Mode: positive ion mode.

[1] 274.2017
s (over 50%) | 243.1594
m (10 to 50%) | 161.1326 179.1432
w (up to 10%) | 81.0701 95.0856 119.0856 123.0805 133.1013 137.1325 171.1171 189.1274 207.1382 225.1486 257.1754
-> Ion formula C14H28NO4+; adduct and structure open. Elutes at 9.6 min.
Annotated peaks: 95.0856 = C7H11+ | 119.0856 = C9H11+ | 133.1013 = C10H13+ | 137.1325 = C10H17+ | 161.1326 = C12H17+ | 171.1171 = C13H15+ | 179.1432 = C12H19O+ (C2H9NO3 lost) | 189.1274 = C13H17O+ (CH11NO3 lost) | 207.1382 = C13H19O2+ (CH9NO2 lost) | 225.1486 = C13H21O3+ (CH7NO lost) | 243.1594 = C13H23O4+ (CH5N lost) | 257.1754 = C14H25O4+ (NH3 lost)

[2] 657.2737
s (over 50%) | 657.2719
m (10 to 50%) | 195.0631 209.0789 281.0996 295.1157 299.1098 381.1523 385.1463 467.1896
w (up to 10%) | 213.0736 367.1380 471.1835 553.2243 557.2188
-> Likely formula C29H46O15 ([M+Na]+, ion C29H46NaO15+). Likely class: Carboxylic acids and derivatives. Elutes at 9.7 min.
Ranked candidates for C29H46O15 [M+Na]+: COC(=O)CC(C)OC(=O)CC(C)OC(=O)CC(C)OC(=O)CC(C)OC(=O)CC(C)OC(=O)CC(C)OC(=O)CC(C)O (in silico) 0.18 | none of these 0.82
Annotated peaks: 195.0631 = C8H12NaO4+ | 209.0789 = C9H14NaO4+ | 213.0736 = C8H14NaO5+ | 281.0996 = C12H18NaO6+ | 295.1157 = C13H20NaO6+ | 299.1098 = C12H20NaO7+ | 367.1380 = C18H23O8+ | 381.1523 = C17H26NaO8+ | 385.1463 = C16H26NaO9+ | 471.1835 = C20H32NaO11+ | 553.2243 = C25H38NaO12+ | 557.2188 = C24H38NaO13+ | 657.2719 = C29H46NaO15+ (precursor)

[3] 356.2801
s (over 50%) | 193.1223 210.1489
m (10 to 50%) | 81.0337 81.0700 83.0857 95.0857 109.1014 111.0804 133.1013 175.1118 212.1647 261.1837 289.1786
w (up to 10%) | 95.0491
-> Ion formula C20H38NO4+; adduct and structure open. Elutes at 9.9 min.
Annotated peaks: 81.0337 = C5H5O+ | 81.0700 = C6H9+ | 83.0857 = C6H11+ | 95.0491 = C6H7O+ | 95.0857 = C7H11+ | 109.1014 = C8H13+ | 111.0804 = C7H11O+ | 133.1013 = C10H13+ | 175.1118 = C12H15O+ | 193.1223 = C12H17O2+ | 210.1489 = C12H20NO2+ | 212.1647 = C12H22NO2+

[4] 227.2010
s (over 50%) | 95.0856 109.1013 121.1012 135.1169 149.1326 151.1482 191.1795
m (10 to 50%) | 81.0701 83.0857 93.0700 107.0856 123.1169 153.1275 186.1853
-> Ion formula C14H27O2+; adduct and structure open. Elutes at 9.7 min.
Annotated peaks: 81.0701 = C6H9+ | 83.0857 = C6H11+ | 93.0700 = C7H9+ | 95.0856 = C7H11+ | 107.0856 = C8H11+ | 109.1013 = C8H13+ | 121.1012 = C9H13+ | 123.1169 = C9H15+ | 149.1326 = C11H17+ (C3H10O2 lost) | 151.1482 = C11H19+ (C3H8O2 lost) | 153.1275 = C10H17O+ (C4H10O lost) | 191.1795 = C14H23+ (2 H2O lost)

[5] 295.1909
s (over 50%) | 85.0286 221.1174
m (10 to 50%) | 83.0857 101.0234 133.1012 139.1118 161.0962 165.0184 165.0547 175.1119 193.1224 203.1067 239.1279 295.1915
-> Likely formula C17H26O4 ([M+H]+, ion C17H27O4+). Elutes at 9.6 min.
Annotated peaks: 83.0857 = C6H11+ | 85.0286 = C4H5O2+ | 101.0234 = C4H5O3+ | 133.1012 = C10H13+ | 139.1118 = C9H15O+ | 161.0962 = C11H13O+ | 165.0547 = C9H9O3+ | 175.1119 = C12H15O+ | 193.1224 = C12H17O2+ | 221.1174 = C13H17O3+ (C4H10O lost) | 239.1279 = C13H19O4+ (C4H8 lost) | 295.1915 = C17H27O4+ (precursor)

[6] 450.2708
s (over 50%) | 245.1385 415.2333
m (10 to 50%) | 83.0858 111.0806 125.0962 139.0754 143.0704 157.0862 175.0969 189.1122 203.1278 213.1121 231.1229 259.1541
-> Likely formula C21H36O9 ([M+NH4]+, ion C21H40NO9+). Likely class: Glycerolipids. Elutes at 9.6 min.
Annotated peaks: 83.0858 = C6H11+ | 111.0806 = C7H11O+ | 125.0962 = C8H13O+ | 139.0754 = C8H11O2+ | 143.0704 = C7H11O3+ | 157.0862 = C8H13O3+ | 175.0969 = C8H15O4+ | 189.1122 = C9H17O4+ | 203.1278 = C10H19O4+ | 213.1121 = C11H17O4+ | 231.1229 = C11H19O5+ | 245.1385 = C12H21O5+ | 259.1541 = C13H23O5+ | 415.2333 = C21H35O8+ (H2O + NH3 lost)

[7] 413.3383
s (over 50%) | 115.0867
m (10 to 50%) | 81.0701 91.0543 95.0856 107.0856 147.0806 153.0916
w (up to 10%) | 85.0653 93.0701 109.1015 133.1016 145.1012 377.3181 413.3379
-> Likely formula C23H44N2O4 ([M+H]+, ion C23H45N2O4+). Elutes at 9.7 min.
Ranked candidates for C23H44N2O4 [M+H]+: (3-hydroxyheptadecenoyl)lysine, CCCCCCCCCCCCCCC(=O)CC(=O)NC(CCCCN)C(=O)O 0.11 | none of these 0.89
Annotated peaks: 81.0701 = C6H9+ | 85.0653 = C5H9O+ | 91.0543 = C7H7+ | 93.0701 = C7H9+ | 95.0856 = C7H11+ | 107.0856 = C8H11+ | 109.1015 = C8H13+ | 115.0867 = C5H11N2O+ | 133.1016 = C10H13+ | 145.1012 = C11H13+ | 147.0806 = C10H11O+ | 153.0916 = C9H13O2+ | 413.3379 = C23H45N2O4+ (precursor)

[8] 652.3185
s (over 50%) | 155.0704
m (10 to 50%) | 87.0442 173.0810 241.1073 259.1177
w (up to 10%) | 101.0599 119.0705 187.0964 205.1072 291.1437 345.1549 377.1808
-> Likely formula C29H46O15 ([M+NH4]+, ion C29H50NO15+). Likely class: Carboxylic acids and derivatives. Elutes at 9.7 min.
Ranked candidates for C29H46O15 [M+NH4]+: COC(=O)CC(C)OC(=O)CC(C)OC(=O)CC(C)OC(=O)CC(C)OC(=O)CC(C)OC(=O)CC(C)OC(=O)CC(C)O (in silico) 0.15 | none of these 0.85
Annotated peaks: 87.0442 = C4H7O2+ | 101.0599 = C5H9O2+ | 119.0705 = C5H11O3+ | 155.0704 = C8H11O3+ | 173.0810 = C8H13O4+ | 205.1072 = C9H17O5+ | 241.1073 = C12H17O5+ | 259.1177 = C12H19O6+ | 291.1437 = C13H23O7+ | 345.1549 = C16H25O8+ | 377.1808 = C17H29O9+

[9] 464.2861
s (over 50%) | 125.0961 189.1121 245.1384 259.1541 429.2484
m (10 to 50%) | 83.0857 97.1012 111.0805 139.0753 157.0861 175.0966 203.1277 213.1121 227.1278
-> Likely formula C22H38O9 ([M+NH4]+, ion C22H42NO9+). Elutes at 9.9 min.
Ranked candidates for C22H38O9 [M+NH4]+: COC(=O)CCCCCCCC(=O)OCC(O)COC(=O)CCCCCCCC(=O)O (in silico) 0.05 | COC(=O)CCCCCCCC(=O)OC(CO)COC(=O)CCCCCCCC(=O)O (in silico) 0.04 | COC(=O)CCCCCCCC(=O)OCC(CO)OC(=O)CCCCCCCC(=O)O (in silico) 0.04 | none of these 0.87
Annotated peaks: 83.0857 = C6H11+ | 97.1012 = C7H13+ | 111.0805 = C7H11O+ | 125.0961 = C8H13O+ | 139.0753 = C8H11O2+ | 157.0861 = C8H13O3+ | 175.0966 = C8H15O4+ | 189.1121 = C9H17O4+ | 203.1277 = C10H19O4+ | 213.1121 = C11H17O4+ | 227.1278 = C12H19O4+ | 245.1384 = C12H21O5+ | 259.1541 = C13H23O5+ | 429.2484 = C22H37O8+ (H2O + NH3 lost)

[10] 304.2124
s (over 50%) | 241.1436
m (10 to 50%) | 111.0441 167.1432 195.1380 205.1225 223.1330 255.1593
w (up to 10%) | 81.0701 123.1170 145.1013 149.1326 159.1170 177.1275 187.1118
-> Likely formula C15H26O5 ([M+NH4]+, ion C15H30NO5+). Elutes at 9.7 min.
Annotated peaks: 81.0701 = C6H9+ | 111.0441 = C6H7O2+ | 123.1170 = C9H15+ | 145.1013 = C11H13+ | 149.1326 = C11H17+ | 159.1170 = C12H15+ | 167.1432 = C11H19O+ | 177.1275 = C12H17O+ | 187.1118 = C13H15O+ | 195.1380 = C12H19O2+ | 205.1225 = C13H17O2+ (C2H13NO3 lost) | 223.1330 = C13H19O3+ (C2H11NO2 lost) | 241.1436 = C13H21O4+ (C2H9NO lost) | 255.1593 = C14H23O4+ (CH7NO lost)

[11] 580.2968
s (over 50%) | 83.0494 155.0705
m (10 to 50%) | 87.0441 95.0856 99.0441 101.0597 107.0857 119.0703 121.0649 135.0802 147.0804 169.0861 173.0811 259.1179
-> Likely formula C26H42O13 ([M+NH4]+, ion C26H46NO13+). Elutes at 9.7 min.
Annotated peaks: 83.0494 = C5H7O+ | 87.0441 = C4H7O2+ | 95.0856 = C7H11+ | 99.0441 = C5H7O2+ | 101.0597 = C5H9O2+ | 107.0857 = C8H11+ | 119.0703 = C5H11O3+ | 121.0649 = C8H9O+ | 135.0802 = C9H11O+ | 147.0804 = C10H11O+ | 155.0705 = C8H11O3+ | 169.0861 = C9H13O3+ | 173.0811 = C8H13O4+ | 259.1179 = C12H19O6+

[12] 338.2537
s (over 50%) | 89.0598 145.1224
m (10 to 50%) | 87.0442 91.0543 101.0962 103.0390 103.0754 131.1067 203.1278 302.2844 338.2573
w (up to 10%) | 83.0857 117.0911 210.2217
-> Likely formula C16H32O6 ([M+NH4]+, ion C16H36NO6+). Elutes at 9.9 min.
Ranked candidates for C16H32O6 [M+NH4]+: 2-(2-butoxyethoxy)ethyl 2-(2-butoxyethoxy)acetate, CCCCOCCOCCOC(=O)COCCOCCCC 0.46 | none of these 0.54
Annotated peaks: 87.0442 = C4H7O2+ | 89.0598 = C4H9O2+ | 91.0543 = C7H7+ | 101.0962 = C6H13O+ | 103.0390 = C4H7O3+ | 103.0754 = C5H11O2+ | 117.0911 = C6H13O2+ | 131.1067 = C7H15O2+ | 145.1224 = C8H17O2+ | 210.2217 = C14H28N+ | 338.2573 = C16H36NO6+ (precursor)

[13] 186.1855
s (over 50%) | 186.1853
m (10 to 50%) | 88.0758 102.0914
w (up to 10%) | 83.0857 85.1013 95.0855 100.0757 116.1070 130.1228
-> Ion formula C11H24NO+; adduct and structure open. Elutes at 9.7 min.
Annotated peaks: 83.0857 = C6H11+ | 85.1013 = C6H13+ | 88.0758 = C4H10NO+ (C7H14 lost) | 100.0757 = C5H10NO+ (C6H14 lost) | 102.0914 = C5H12NO+ (C6H12 lost) | 116.1070 = C6H14NO+ (C5H10 lost) | 130.1228 = C7H16NO+ (C4H8 lost) | 186.1853 = C11H24NO+ (precursor)

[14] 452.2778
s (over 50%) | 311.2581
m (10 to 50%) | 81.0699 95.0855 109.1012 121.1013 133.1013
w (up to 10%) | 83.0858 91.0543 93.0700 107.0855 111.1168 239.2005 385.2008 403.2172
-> LPE 16:1, C21H42NO7P, [M+H]+; lysophosphatidylethanolamine by its class-specific fragments. Elutes at 9.8 min.
Annotated peaks: 81.0699 = C6H9+ | 83.0858 = C6H11+ | 91.0543 = C7H7+ | 93.0700 = C7H9+ | 95.0855 = C7H11+ | 107.0855 = C8H11+ | 109.1012 = C8H13+ | 111.1168 = C8H15+ | 121.1013 = C9H13+ | 133.1013 = C10H13+ | 239.2005 = C15H27O2+ | 311.2581 = C19H35O3+

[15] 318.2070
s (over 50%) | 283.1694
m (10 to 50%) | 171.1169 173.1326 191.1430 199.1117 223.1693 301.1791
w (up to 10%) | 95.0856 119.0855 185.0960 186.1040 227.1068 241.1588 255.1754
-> Ion formula C19H28NO3+; adduct and structure open. Elutes at 9.7 min.
Annotated peaks: 95.0856 = C7H11+ | 119.0855 = C9H11+ | 171.1169 = C13H15+ | 173.1326 = C13H17+ | 185.0960 = C13H13O+ | 191.1430 = C13H19O+ | 199.1117 = C14H15O+ | 223.1693 = C14H23O2+ (C5H5NO lost) | 241.1588 = C17H21O+ (C2H7NO2 lost) | 283.1694 = C19H23O2+ (H2O + NH3 lost) | 301.1791 = C19H25O3+ (NH3 lost)

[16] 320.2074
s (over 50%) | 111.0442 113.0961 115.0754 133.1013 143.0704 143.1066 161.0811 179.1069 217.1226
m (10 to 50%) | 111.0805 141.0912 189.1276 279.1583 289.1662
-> Likely formula C15H26O6 ([M+NH4]+, ion C15H30NO6+). Elutes at 9.6 min.
Annotated peaks: 111.0442 = C6H7O2+ | 111.0805 = C7H11O+ | 113.0961 = C7H13O+ | 115.0754 = C6H11O2+ | 133.1013 = C10H13+ | 141.0912 = C8H13O2+ | 143.0704 = C7H11O3+ | 143.1066 = C8H15O2+ | 161.0811 = C7H13O4+ | 189.1276 = C13H17O+ | 217.1226 = C14H17O2+

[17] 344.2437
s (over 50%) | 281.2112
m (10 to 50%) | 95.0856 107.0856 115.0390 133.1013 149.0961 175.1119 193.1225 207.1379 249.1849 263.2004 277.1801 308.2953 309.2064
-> Likely formula C18H30O5 ([M+NH4]+, ion C18H34NO5+). Elutes at 9.8 min.
Annotated peaks: 95.0856 = C7H11+ | 107.0856 = C8H11+ | 115.0390 = C5H7O3+ | 133.1013 = C10H13+ | 149.0961 = C10H13O+ | 175.1119 = C12H15O+ | 249.1849 = C16H25O2+ (C2H9NO3 lost) | 263.2004 = C17H27O2+ (CH7NO3 lost) | 277.1801 = C17H25O3+ (CH9NO2 lost) | 281.2112 = C17H29O3+ (CH5NO2 lost) | 309.2064 = C18H29O4+ (H2O + NH3 lost)

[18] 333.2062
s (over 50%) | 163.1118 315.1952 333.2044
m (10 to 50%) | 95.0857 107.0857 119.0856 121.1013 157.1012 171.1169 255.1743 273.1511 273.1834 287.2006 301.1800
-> Ion formula C20H29O4+; adduct and structure open. Elutes at 9.8 min.
Annotated peaks: 95.0857 = C7H11+ | 107.0857 = C8H11+ | 119.0856 = C9H11+ | 121.1013 = C9H13+ | 157.1012 = C12H13+ | 163.1118 = C11H15O+ | 171.1169 = C13H15+ | 255.1743 = C18H23O+ (C2H6O3 lost) | 287.2006 = C19H27O2+ (CH2O2 lost) | 301.1800 = C19H25O3+ (CH4O lost) | 315.1952 = C20H27O3+ (H2O lost) | 333.2044 = C20H29O4+ (precursor)

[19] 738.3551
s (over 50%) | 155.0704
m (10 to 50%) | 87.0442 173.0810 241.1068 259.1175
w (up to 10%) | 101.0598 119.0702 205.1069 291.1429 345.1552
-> Likely formula C33H52O17 ([M+NH4]+, ion C33H56NO17+). Likely class: Carboxylic acids and derivatives. Elutes at 9.9 min.
Ranked candidates for C33H52O17 [M+NH4]+: COC(=O)CC(C)OC(=O)CC(C)OC(=O)CC(C)OC(=O)CC(C)OC(=O)CC(C)OC(=O)CC(C)OC(=O)CC(C)OC(=O)CC(C)O (in silico) 0.19 | none of these 0.81
Annotated peaks: 87.0442 = C4H7O2+ | 101.0598 = C5H9O2+ | 155.0704 = C8H11O3+ | 173.0810 = C8H13O4+ | 205.1069 = C9H17O5+ | 241.1068 = C12H17O5+ | 259.1175 = C12H19O6+ | 291.1429 = C13H23O7+ | 345.1552 = C16H25O8+

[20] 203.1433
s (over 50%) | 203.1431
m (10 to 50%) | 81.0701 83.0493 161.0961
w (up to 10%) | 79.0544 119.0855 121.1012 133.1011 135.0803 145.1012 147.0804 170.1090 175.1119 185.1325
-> Ion formula C14H19O+; adduct and structure open. Elutes at 9.9 min.
Annotated peaks: 79.0544 = C6H7+ | 81.0701 = C6H9+ | 83.0493 = C5H7O+ | 119.0855 = C9H11+ (C5H8O lost) | 121.1012 = C9H13+ (C5H6O lost) | 133.1011 = C10H13+ (C4H6O lost) | 135.0803 = C9H11O+ (C5H8 lost) | 145.1012 = C11H13+ (C3H6O lost) | 147.0804 = C10H11O+ (C4H8 lost) | 161.0961 = C11H13O+ (C3H6 lost) | 170.1090 = C13H14+• | 175.1119 = C12H15O+ (C2H4 lost) | 185.1325 = C14H17+ (H2O lost) | 203.1431 = C14H19O+ (precursor)

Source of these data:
Source given for the study: environmental samples
Instrument: Q Exactive
Preparation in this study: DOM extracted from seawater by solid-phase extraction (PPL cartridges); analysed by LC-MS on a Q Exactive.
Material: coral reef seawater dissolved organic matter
Setting: coral reef
Method: Q Exactive LC-MS
Extract: solid-phase extraction (PPL)
Dataset: DOM - Curacao Coral Reef
